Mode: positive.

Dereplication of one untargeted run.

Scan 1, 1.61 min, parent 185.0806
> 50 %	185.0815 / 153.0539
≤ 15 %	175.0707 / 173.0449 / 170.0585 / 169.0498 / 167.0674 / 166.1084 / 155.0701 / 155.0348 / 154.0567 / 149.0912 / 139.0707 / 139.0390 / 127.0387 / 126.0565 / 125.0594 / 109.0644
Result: C9H13O4+; most likely C9H12O4 as [M+H]+. No structure assigned.
Peak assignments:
185.0815 = C9H13O4+ (precursor)
169.0498 = C8H9O4+
155.0701 = C8H11O3+
153.0539 = C8H9O3+
139.0390 = C7H7O3+
127.0387 = C6H7O3+
125.0594 = C7H9O2+
109.0644 = C7H9O+
Possible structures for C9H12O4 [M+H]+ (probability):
3,4,5-Trimethoxyphenol, COc1cc(O)cc(OC)c1OC: 25%
2,4,5-trimethoxyphenol, COc1cc(OC)c(OC)cc1O: 9%
ubiquinol-0, COc1c(O)cc(C)c(O)c1OC: 8%
2,3,5-trimethoxyphenol, COc1cc(O)c(OC)c(OC)c1: 7%
something else: 51%

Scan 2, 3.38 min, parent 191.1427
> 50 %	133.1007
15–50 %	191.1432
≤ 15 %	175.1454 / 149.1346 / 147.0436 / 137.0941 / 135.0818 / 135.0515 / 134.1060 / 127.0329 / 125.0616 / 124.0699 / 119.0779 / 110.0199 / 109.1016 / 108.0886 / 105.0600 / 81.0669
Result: Ion formula C13H19O+; adduct and structure open.
Peak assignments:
191.1432 = C13H19O+ (precursor)
133.1007 = C10H13+
109.1016 = C8H13+
Possible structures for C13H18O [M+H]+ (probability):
3-(4-Isopropylphenyl)isobutyraldehyde, CC(C=O)Cc1ccc(C(C)C)cc1: 24%
trideca-5,7,10,12-tetraen-2-one, C=CC=CCC=CC=CCCC(C)=O: 9%
4-(2,3,3-trimethylcyclohexa-1,5-dien-1-yl)but-3-en-2-one, CC(=O)C=CC1=C(C)C(C)(C)CC=C1: 8%
something else: 59%

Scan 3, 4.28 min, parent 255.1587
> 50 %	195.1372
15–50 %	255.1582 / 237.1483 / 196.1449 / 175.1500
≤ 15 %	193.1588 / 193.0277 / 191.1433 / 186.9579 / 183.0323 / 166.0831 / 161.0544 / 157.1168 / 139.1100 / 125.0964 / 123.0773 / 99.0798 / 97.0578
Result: Ion formula C14H23O4+; adduct and structure open.
Peak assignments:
255.1582 = C14H23O4+ (precursor)
237.1483 = C14H21O3+
195.1372 = C12H19O2+
193.1588 = C13H21O+
191.1433 = C13H19O+
125.0964 = C8H13O+
99.0798 = C6H11O+

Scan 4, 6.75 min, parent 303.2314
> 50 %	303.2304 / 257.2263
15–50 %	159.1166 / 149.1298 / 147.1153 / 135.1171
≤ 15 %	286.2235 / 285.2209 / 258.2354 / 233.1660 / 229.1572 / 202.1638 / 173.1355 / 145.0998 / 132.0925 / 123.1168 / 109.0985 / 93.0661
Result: Ion formula C20H31O2+; adduct and structure open. Likely class: Prenol lipids.
Peak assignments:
303.2304 = C20H31O2+ (precursor)
285.2209 = C20H29O+
257.2263 = C19H29+
229.1572 = C16H21O+
159.1166 = C12H15+
135.1171 = C10H15+
123.1168 = C9H15+

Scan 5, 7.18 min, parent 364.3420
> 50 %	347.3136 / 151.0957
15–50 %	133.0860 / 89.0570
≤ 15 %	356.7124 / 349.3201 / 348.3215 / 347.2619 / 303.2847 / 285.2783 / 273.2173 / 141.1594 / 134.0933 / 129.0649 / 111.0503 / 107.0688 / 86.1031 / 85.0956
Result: Ion formula C20H46NO4+; adduct and structure open. Another ion of the same compound would help confirm this.
Peak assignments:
347.3136 = C20H43O4+
285.2783 = C18H37O2+
151.0957 = C6H15O4+
